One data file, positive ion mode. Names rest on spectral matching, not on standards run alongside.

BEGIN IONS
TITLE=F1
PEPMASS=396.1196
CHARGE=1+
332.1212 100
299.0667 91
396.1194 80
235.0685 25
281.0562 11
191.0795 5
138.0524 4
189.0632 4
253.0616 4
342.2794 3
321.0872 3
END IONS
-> Main product ions: 332.1212 C14H19N3NaO5+, 299.0667 C10H16N2NaO5S+. C15H23N3NaO6S+; most likely C15H23N3O6S as [M+Na]+. No structure assigned. RT 0.6 min.
Structure candidates for C15H23N3O6S [M+Na]+, most likely first: 0.21 CS(=O)CCC(NC(=O)C1CCC(=O)N1)C(=O)N1CCCC1C(=O)O (in silico) | 0.79 other

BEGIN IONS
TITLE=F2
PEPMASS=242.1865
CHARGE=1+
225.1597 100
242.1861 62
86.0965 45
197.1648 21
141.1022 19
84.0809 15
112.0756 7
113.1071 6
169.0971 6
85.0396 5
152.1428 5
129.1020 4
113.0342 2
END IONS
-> C12H24N3O2+; most likely C12H23N3O2 as [M+H]+. No structure assigned. RT 0.6 min.
Structure candidates for C12H23N3O2 [M+H]+, most likely first: 0.40 3-(4-aminobutyl)-6-(2-methylpropyl)piperazine-2,5-dione, CC(C)CC1NC(=O)C(CCCCN)NC1=O | 0.10 3-(4-aminobutyl)-6-[(2S)-butan-2-yl]piperazine-2,5-dione, CCC(C)C1NC(=O)C(CCCCN)NC1=O (in silico) | 0.50 other

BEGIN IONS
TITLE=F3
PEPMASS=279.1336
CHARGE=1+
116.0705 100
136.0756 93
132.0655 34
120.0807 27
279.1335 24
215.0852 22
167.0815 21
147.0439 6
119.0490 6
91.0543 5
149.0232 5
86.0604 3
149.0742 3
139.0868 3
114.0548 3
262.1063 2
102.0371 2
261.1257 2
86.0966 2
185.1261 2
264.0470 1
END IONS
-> Fragments: 167.0815 C8H11N2O2+, 147.0439 C9H7O2+, 136.0756 C8H10NO+, 132.0655 C5H10NO3+, 120.0807 C8H10N+, 116.0705 C5H10NO2+. C14H19N2O4+; most likely C14H18N2O4 as [M+H]+. No structure assigned. RT 0.7 min.
Structure candidates for C14H18N2O4 [M+H]+, most likely first: 0.13 tyrosyl-proline, NC(Cc1ccc(O)cc1)C(=O)N1CCCC1C(=O)O | 0.11 NC(Cc1ccccc1)C(=O)N1CC(O)CC1C(=O)O | 0.76 other

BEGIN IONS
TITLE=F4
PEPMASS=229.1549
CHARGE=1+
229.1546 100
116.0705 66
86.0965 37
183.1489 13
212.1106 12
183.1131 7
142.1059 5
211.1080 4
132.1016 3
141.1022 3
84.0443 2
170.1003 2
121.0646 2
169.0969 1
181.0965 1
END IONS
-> The ion is C11H21N2O3+. May be an in-source fragment. RT 0.7 min.

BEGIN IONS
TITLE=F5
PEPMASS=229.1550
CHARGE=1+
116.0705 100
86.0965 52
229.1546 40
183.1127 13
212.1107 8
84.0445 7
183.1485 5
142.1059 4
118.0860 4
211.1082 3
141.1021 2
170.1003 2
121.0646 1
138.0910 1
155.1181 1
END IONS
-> C11H21N2O3+; most likely C11H20N2O3 as [M+H]+. No structure assigned. Likely class: Carboxylic acids and derivatives. RT 0.7 min.
Structure candidates for C11H20N2O3 [M+H]+, most likely first: 0.05 Leucylproline, CC(C)CC(N)C(=O)N1CCCC1C(=O)O | 0.04 Pro-ile, CCC(C)C(NC(=O)C1CCCN1)C(=O)O | 0.04 H-Ile-Pro-OH, CCC(C)C(N)C(=O)N1CCCC1C(=O)O | 0.87 other

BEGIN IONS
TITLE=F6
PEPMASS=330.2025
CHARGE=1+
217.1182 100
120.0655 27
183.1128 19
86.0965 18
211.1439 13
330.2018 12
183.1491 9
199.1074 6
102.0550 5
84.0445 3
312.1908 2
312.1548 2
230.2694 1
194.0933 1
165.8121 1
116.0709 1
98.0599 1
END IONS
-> Main product ions: 217.1182 C9H17N2O4+, 183.1128 C9H15N2O2+, 120.0655 C4H10NO3+. C15H28N3O5+; most likely C15H27N3O5 as [M+H]+. No structure assigned. RT 0.8 min.
Structure candidates for C15H27N3O5 [M+H]+, most likely first: 0.30 Ile-Pro-Thr, CCC(C)C(N)C(=O)N1CCCC1C(=O)NC(C(=O)O)C(C)O | 0.17 Leu-Pro-Thr, CC(C)CC(N)C(=O)N1CCCC1C(=O)NC(C(=O)O)C(C)O | 0.53 other

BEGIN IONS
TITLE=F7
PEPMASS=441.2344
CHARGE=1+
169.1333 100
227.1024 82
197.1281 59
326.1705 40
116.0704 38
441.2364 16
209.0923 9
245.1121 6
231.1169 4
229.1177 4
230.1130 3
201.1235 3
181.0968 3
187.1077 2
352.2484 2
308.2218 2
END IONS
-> C20H33N4O7+; most likely C20H32N4O7 as [M+H]+. No structure assigned. RT 0.8 min.
Structure candidates for C20H32N4O7 [M+H]+, most likely first: 0.22 CC(C)C(NC(=O)C1CCCN1)C(=O)NC(CCC(=O)O)C(=O)N1CCCC1C(=O)O (in silico) | 0.78 other

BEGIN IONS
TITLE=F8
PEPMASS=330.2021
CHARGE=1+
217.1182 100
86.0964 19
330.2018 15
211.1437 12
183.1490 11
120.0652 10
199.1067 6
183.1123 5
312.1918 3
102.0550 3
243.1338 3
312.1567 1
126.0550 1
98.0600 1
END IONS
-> The ion is C15H28N3O5+. RT 0.9 min.

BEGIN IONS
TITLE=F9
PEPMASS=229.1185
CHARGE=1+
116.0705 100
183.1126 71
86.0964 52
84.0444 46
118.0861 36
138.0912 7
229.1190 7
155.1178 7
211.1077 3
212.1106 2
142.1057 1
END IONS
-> C10H16N2O4, [M+H]+: Pyroglutamylvaline or an isomer (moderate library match). CC(C)C(NC(=O)C1CCC(=O)N1)C(=O)O. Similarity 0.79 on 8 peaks. RT 0.9 min.

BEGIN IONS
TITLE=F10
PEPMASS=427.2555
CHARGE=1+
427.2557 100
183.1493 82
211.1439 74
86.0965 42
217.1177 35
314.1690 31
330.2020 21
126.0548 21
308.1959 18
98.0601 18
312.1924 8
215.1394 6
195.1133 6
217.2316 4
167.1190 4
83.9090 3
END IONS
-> C20H35N4O6+; most likely C20H34N4O6 as [M+H]+. No structure assigned. Likely class: Polypeptides. RT 0.9 min.
Structure candidates for C20H34N4O6 [M+H]+, most likely first: 0.10 CC(C)CC(NC(=O)C1CCCN1C(=O)C1CCCN1)C(=O)NC(C(=O)O)C(C)O (in silico) | 0.06 CCC(C)C(NC(=O)C1CCCN1C(=O)C1CCCN1)C(=O)NC(C(=O)O)C(C)O (in silico) | 0.84 other

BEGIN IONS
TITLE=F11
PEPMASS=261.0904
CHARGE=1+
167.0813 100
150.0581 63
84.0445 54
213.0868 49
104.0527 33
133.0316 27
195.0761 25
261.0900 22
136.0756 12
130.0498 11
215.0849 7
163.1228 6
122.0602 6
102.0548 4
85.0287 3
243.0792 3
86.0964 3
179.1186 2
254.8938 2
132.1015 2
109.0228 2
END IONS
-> [M+H]+ of PyroGlu-Met (C10H16N2O4S); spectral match. CSCCC(NC(=O)C1CCC(=O)N1)C(=O)O Regioisomers cannot be ruled out by MS2. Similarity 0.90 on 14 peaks. RT 0.9 min.

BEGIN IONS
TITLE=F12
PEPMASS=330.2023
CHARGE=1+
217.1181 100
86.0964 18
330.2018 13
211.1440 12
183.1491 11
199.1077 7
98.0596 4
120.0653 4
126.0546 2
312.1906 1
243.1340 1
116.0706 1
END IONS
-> Fragments: 217.1181 C9H17N2O4+, 86.0964 C5H12N+. The ion is C15H28N3O5+. Likely class: Carboxylic acids and derivatives. RT 1.0 min.

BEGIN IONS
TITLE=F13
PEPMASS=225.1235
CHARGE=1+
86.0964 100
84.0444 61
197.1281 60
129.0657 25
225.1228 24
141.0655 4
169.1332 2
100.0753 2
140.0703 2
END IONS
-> Fragment formulas: 86.0964 C5H12N+, 84.0444 C4H6NO+. The ion is C11H17N2O3+. May be an in-source fragment. RT 1.0 min.

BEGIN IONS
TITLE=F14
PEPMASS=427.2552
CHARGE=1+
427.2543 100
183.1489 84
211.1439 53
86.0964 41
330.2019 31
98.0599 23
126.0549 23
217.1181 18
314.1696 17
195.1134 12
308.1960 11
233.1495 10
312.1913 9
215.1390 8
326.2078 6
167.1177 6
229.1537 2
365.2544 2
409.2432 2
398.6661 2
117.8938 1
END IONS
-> Fragment formulas: 330.2019 C15H28N3O5+, 211.1439 C11H19N2O2+, 183.1489 C10H19N2O+, 126.0549 C6H8NO2+, 98.0599 C5H8NO+, 86.0964 C5H12N+. C20H35N4O6+; most likely C20H34N4O6 as [M+H]+. No structure assigned. RT 1.0 min.
Structure candidates for C20H34N4O6 [M+H]+, most likely first: 0.10 CC(C)CC(NC(=O)C1CCCN1C(=O)C1CCCN1)C(=O)NC(C(=O)O)C(C)O (in silico) | 0.06 CCC(C)C(NC(=O)C1CCCN1C(=O)C1CCCN1)C(=O)NC(C(=O)O)C(C)O (in silico) | 0.84 other

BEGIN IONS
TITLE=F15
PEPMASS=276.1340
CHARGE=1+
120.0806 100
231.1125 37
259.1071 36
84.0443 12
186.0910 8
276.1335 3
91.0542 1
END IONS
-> The ion is C14H18N3O3+. RT 1.0 min.
Structure candidates for C14H17N3O3 [M+H]+, most likely first: 0.30 Cyclo(S-Phe-S-Gln), NC(=O)CCC1NC(=O)C(Cc2ccccc2)NC1=O | 0.70 other

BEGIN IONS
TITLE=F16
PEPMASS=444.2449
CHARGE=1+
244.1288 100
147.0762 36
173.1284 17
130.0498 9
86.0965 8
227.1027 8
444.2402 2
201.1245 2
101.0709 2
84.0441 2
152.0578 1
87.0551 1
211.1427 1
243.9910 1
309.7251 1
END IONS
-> C19H34N5O7+; most likely C19H33N5O7 as [M+H]+. No structure assigned. RT 1.0 min.
Structure candidates for C19H33N5O7 [M+H]+, most likely first: 0.13 CCC(C)C(NC(=O)C(N)CO)C(=O)N1CCCC1C(=O)NC(CCC(N)=O)C(=O)O (in silico) | 0.06 CC(C)CC(NC(=O)C(N)CO)C(=O)N1CCCC1C(=O)NC(CCC(N)=O)C(=O)O (in silico) | 0.81 other

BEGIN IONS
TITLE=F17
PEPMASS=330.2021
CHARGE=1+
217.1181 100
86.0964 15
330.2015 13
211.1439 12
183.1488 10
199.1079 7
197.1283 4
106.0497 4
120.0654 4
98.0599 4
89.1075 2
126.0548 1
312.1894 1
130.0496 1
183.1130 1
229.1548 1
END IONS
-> Main product ions: 217.1181 C9H17N2O4+, 86.0964 C5H12N+. The ion is C15H28N3O5+. Likely class: Carboxylic acids and derivatives. Possibly an in-source product of F14. RT 1.1 min.

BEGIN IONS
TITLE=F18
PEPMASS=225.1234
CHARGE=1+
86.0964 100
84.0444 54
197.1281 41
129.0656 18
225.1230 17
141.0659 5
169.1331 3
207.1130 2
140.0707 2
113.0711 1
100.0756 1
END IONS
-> Main product ions: 86.0964 C5H12N+, 84.0444 C4H6NO+. The ion is C11H17N2O3+. May be an in-source fragment. RT 1.1 min.

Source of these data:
Source: Pseudomonas
Instrument: Q Exactive
Study design: Bioactivity-guided fractionation of a crude Pseudomonas extract. The extract was separated by solid-phase extraction steps and numbered fractions, which were analysed by LC-MS/MS.
Title: Fractions Pseudomonas
Keywords: Bioactivity guided fractionation
